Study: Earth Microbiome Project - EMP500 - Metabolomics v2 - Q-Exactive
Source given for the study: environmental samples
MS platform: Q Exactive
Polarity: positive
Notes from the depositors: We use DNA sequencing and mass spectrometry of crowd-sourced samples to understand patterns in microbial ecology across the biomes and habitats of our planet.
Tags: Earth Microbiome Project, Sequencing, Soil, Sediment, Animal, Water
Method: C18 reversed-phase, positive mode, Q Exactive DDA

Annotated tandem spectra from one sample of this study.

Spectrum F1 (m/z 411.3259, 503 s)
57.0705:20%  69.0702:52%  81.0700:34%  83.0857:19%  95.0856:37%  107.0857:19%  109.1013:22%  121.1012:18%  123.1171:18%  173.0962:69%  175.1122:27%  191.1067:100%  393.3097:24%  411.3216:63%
No annotation.

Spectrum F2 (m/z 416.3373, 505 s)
57.0704:19% [C4H9+]  69.0702:31% [C5H9+]  71.0858:15% [C5H11+]  81.0701:14% [C6H9+]  83.0856:11% [C6H11+]  85.1012:12% [C6H13+]  95.0856:19% [C7H11+]  97.0649:64% [C6H9O+]  109.1012:10% [C8H13+]  115.0755:9% [C6H11O2+]  125.0598:100% [C7H9O2+]  143.0704:72% [C7H11O3+]  239.2366:14% [C16H31O+]  381.2999:8% [C23H41O4+ (H2O + NH3 lost)]
Composition C23H46NO5+; not identified further. Likely class: Fatty Acyls. Confidence 1.00.

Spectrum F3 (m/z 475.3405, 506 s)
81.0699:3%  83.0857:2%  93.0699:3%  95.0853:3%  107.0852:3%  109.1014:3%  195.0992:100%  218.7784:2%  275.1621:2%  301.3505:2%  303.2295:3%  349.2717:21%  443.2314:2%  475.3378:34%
Unknown.

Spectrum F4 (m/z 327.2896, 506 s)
57.0704:100% [C4H9+]  67.0546:41% [C5H7+]  69.0702:68% [C5H9+]  71.0858:94% [C5H11+]  81.0701:99% [C6H9+]  83.0857:71% [C6H11+]  95.0855:58% [C7H11+]  97.1013:81% [C7H13+]  109.1012:46% [C8H13+]  111.1169:38% [C8H15+]  123.1168:51% [C9H15+]  141.1273:89% [C9H17O+]  263.2372:36% [C18H31O+ (C2H8O2 lost)]  299.2581:48% [C18H35O3+ (C2H4 lost)]
Composition C20H39O3+; not identified further. Confidence 1.00.

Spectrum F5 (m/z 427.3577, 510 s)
57.0703:9% [C4H9+]  69.0702:14% [C5H9+]  81.0701:24% [C6H9+]  83.0858:11% [C6H11+]  95.0857:19% [C7H11+]  107.0859:8% [C8H11+]  109.1012:11% [C8H13+]  123.1170:10% [C9H15+]  147.1171:8% [C11H15+]  161.1324:8% [C12H17+]  173.0953:11% [C12H13O+]  191.1070:8% [C12H15O2+]  409.3462:11% [C29H45O+ (H2O lost)]  427.3582:100% [precursor]
Composition C29H47O2+; not identified further. Likely class: Steroids and steroid derivatives. Confidence 0.98.
Candidates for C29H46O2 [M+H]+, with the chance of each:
  CCC(CCC(C)C1CCC2(C)C1CCC1C2CC(=O)C2=CC(=O)CCC21C)C(C)C (7%)
  CCC(CCC(C)C1CCC2C3=CC(=O)C4CC(=O)CCC4(C)C3CCC21C)C(C)C (in silico) (6%)
  none of these (87%)

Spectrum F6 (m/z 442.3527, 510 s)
69.0702:53% [C5H9+]  81.0701:30% [C6H9+]  83.0856:18% [C6H11+]  95.0856:19% [C7H11+]  97.0648:80% [C6H9O+]  97.1011:15% [C7H13+]  107.0854:11% [C8H11+]  109.1012:15% [C8H13+]  121.1011:21% [C9H13+]  125.0597:100% [C7H9O2+]  135.1168:27% [C10H15+]  143.0702:74% [C7H11O3+]  247.2415:16% [C18H31+]  265.2527:42% [C18H33O+]
Composition C25H48NO5+; not identified further. Confidence 1.00.

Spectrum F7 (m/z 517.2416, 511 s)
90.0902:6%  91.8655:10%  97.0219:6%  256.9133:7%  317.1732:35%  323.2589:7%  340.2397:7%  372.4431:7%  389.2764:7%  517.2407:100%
Unassigned.

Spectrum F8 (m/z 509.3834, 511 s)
55.0548:31% [C4H7+]  67.0547:27% [C5H7+]  69.0703:32% [C5H9+]  81.0700:40% [C6H9+]  83.0858:51% [C6H11+]  95.0855:35% [C7H11+]  97.1013:88% [C7H13+]  107.0855:24% [C8H11+]  109.1012:19% [C8H13+]  121.1014:26% [C9H13+]  125.0961:100% [C8H13O+]  189.1120:47% [C9H17O4+]  227.1273:33% [C12H19O4+]  509.3864:48% [precursor]
Best ion formula, uncertain: C30H53O6+. Confidence 0.59.

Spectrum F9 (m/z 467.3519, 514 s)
95.0855:100% [C7H11+]  109.1012:32% [C8H13+]  121.1011:19% [C9H13+]  123.1169:18% [C9H15+]  133.1012:15% [C10H13+]  151.1118:18% [C10H15O+]  173.1324:18% [C13H17+]  175.1481:68% [C13H19+]  187.1480:56% [C14H19+]  189.1637:25% [C14H21+]  201.1637:52% [C15H21+]  269.2259:24%  407.3305:22% [C29H43O+ (C2H4O2 lost)]  467.3517:28% [precursor]
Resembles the [M+H-H2O]+ spectrum of methyl betulonate (C=C(C)C1CCC2(C(=O)OC)CCC3(C)C(CCC4C5(C)CCC(=O)C(C)(C)C5CCC43C)C12, m/z 451.3571); the precursor differs by +O. That gives C31H47O3+. Most simply an extra oxygen (hydroxylated or oxidized form), position undetermined. The formula is firmer than the structure.

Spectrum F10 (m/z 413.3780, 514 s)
69.0702:25% [C5H9+]  71.0859:16% [C5H11+]  81.0700:36% [C6H9+]  83.0858:17% [C6H11+]  95.0855:35% [C7H11+]  97.1013:16% [C7H13+]  105.0700:17% [C8H9+]  109.1012:26% [C8H13+]  147.1169:19% [C11H15+]  159.1167:50% [C12H15+]  161.1325:20% [C12H17+]  173.1325:23% [C13H17+]  395.3675:77% [C29H47+ (H2O lost)]  413.3789:100% [precursor]
Level 3: related to the [M+H-H2O]+ ion of 7alpha-Hydroxycholesterol, CC(C)CCCC(C)C1CCC2C3C(O)C=C4CC(O)CCC4(C)C3CCC12C, with +C2H4 (+28.0313 Da). Ion formula C29H49O+.

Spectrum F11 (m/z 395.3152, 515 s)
57.0704:78% [C4H9+]  69.0702:65% [C5H9+]  71.0859:67% [C5H11+]  81.0700:71% [C6H9+]  83.0858:46% [C6H11+]  85.1013:47% [C6H13+]  95.0855:81% [C7H11+]  105.0699:80% [C8H9+]  107.0854:45% [C8H11+]  109.1013:44% [C8H13+]  133.1011:52% [C10H13+]  145.1011:60% [C11H13+]  147.1169:52% [C11H15+]  159.1169:100% [C12H15+]
Composition C24H43O4+; not identified further. This ion alone may not settle the call. Confidence 0.94.

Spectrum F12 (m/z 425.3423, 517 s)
81.0701:75% [C6H9+]  95.0856:95% [C7H11+]  107.0856:56% [C8H11+]  109.1012:100% [C8H13+]  121.1013:55% [C9H13+]  123.1168:53% [C9H15+]  133.1011:43% [C10H13+]  135.1167:53% [C10H15+]  144.0810:41%  147.1167:49% [C11H15+]  149.1328:49% [C11H17+]  161.1323:48% [C12H17+]  163.1484:46% [C12H19+]  407.3688:50%
Composition C29H45O2+; not identified further. Likely class: Prenol lipids. Confidence 0.90.

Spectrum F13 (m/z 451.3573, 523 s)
95.0856:48% [C7H11+]  107.0855:27% [C8H11+]  109.1013:35% [C8H13+]  121.1013:27% [C9H13+]  123.1169:26% [C9H15+]  147.1170:26% [C11H15+]  175.1483:35% [C13H19+]  187.1481:68% [C14H19+]  189.1640:28% [C14H21+]  201.1638:100% [C15H21+]  203.1797:38% [C15H23+]  215.1796:29% [C16H23+]  391.3358:60% [C29H43+ (C2H4O2 lost)]  451.3567:50% [precursor]
C31H48O3, seen as [M+H-H2O]+. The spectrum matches methyl betulonate, C12CCC3C4(C)CCC(=O)C(C)(C)C4CCC3(C)C1(C)CCC1(C(=O)OC)CCC(C(=C)C)C21 (MSI level 2).

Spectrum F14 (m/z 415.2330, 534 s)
55.0548:21% [C4H7+]  67.0546:8% [C5H7+]  79.0544:9% [C6H7+]  83.0857:27% [C6H11+]  97.1012:90% [C7H13+]  107.0855:18% [C8H11+]  119.0856:23% [C9H11+]  125.0961:100% [C8H13O+]  153.0910:9% [C9H13O2+]  171.1014:13% [C9H15O3+]  189.1120:64% [C9H17O4+]  227.1279:25% [C12H19O4+]  397.2220:8% [C21H33O7+ (H2O lost)]  415.2331:29% [precursor]
Composition C21H35O8+; not identified further. Confidence 0.94.

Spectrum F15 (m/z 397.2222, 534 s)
55.0547:18% [C4H7+]  67.0546:25% [C5H7+]  79.0545:14% [C6H7+]  81.0699:13% [C6H9+]  83.0858:19% [C6H11+]  97.1012:74% [C7H13+]  107.0855:28% [C8H11+]  125.0962:100% [C8H13O+]  153.0910:16% [C9H13O2+]  171.1017:23% [C9H15O3+]  189.1122:88% [C9H17O4+]  227.1276:25% [C12H19O4+]  245.1385:28% [C12H21O5+]  397.2226:76% [precursor]
Composition C21H33O7+; not identified further. This ion alone may not settle the call. Confidence 0.91.

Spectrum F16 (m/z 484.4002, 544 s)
55.0548:16% [C4H7+]  83.0859:15% [C6H11+]  85.0647:30% [C5H9O+]  91.8682:15%  99.0441:100% [C5H7O2+]  101.0600:37% [C5H9O2+]  105.0705:12% [C8H9+]  113.0597:33% [C6H9O2+]  133.1009:47% [C10H13+]  147.1168:23% [C11H15+]  157.1012:12% [C12H13+]  175.1116:51% [C12H15O+]  193.1220:60% [C12H17O2+]  211.1325:74% [C12H19O3+]
Likely formula C28H50O5 ([M+NH4]+, ion C28H54NO5+). Confidence 0.94.

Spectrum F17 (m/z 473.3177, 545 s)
57.0704:10% [C4H9+]  95.0490:3%  249.0674:32% [C13H14O3P+]  305.1300:50% [C17H22O3P+]  361.1926:100% [C21H30O3P+]  417.2552:30% [C25H38O3P+ (C4H8 lost)]
Likely formula C29H45O3P ([M+H]+, ion C29H46O3P+). Likely class: Benzene and substituted derivatives. Confidence 0.92.
Candidates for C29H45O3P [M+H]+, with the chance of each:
  CC(C)(C)c1ccc(OP(C)(=O)Oc2ccc(C(C)(C)C)cc2C(C)(C)C)c(C(C)(C)C)c1 (25%)
  bis(2,4-ditert-butylphenyl) methyl phosphite, COP(Oc1ccc(C(C)(C)C)cc1C(C)(C)C)Oc1ccc(C(C)(C)C)cc1C(C)(C)C (14%)
  Cc1cc(C(C)(C)C)c(OP(O)Oc2ccc(C(C)(C)C)cc2C(C)(C)C)c(C(C)(C)C)c1 (11%)
  none of these (50%)

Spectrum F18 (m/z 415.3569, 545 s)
55.0547:4% [C4H7+]  57.0703:6% [C4H9+]  69.0702:8% [C5H9+]  71.0859:5% [C5H11+]  81.0701:17% [C6H9+]  83.0858:6% [C6H11+]  95.0854:10% [C7H11+]  97.1012:11% [C7H13+]  107.0854:5% [C8H11+]  109.1011:9% [C8H13+]  119.0855:42% [C9H11+]  175.1116:9% [C12H15O+]  397.3446:9%  415.3571:100% [precursor]
Composition C28H47O2+; not identified further. Likely class: Steroids and steroid derivatives. Confidence 1.00.

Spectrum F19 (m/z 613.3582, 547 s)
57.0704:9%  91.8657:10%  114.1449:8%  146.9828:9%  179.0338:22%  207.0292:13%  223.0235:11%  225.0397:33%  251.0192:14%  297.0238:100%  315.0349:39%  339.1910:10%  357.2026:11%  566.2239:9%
Unassigned.

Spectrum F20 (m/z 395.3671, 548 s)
57.0704:17% [C4H9+]  69.0702:18% [C5H9+]  71.0858:18% [C5H11+]  81.0700:41% [C6H9+]  95.0855:27% [C7H11+]  105.0698:18% [C8H9+]  107.0854:15% [C8H11+]  109.1011:20% [C8H13+]  133.1010:32% [C10H13+]  145.1012:51% [C11H13+]  147.1167:32% [C11H15+]  159.1168:52% [C12H15+]  173.1322:17% [C13H17+]  395.3669:100% [precursor]
Composition C29H47+; not identified further. Likely class: Steroids and steroid derivatives. Confidence 0.99.
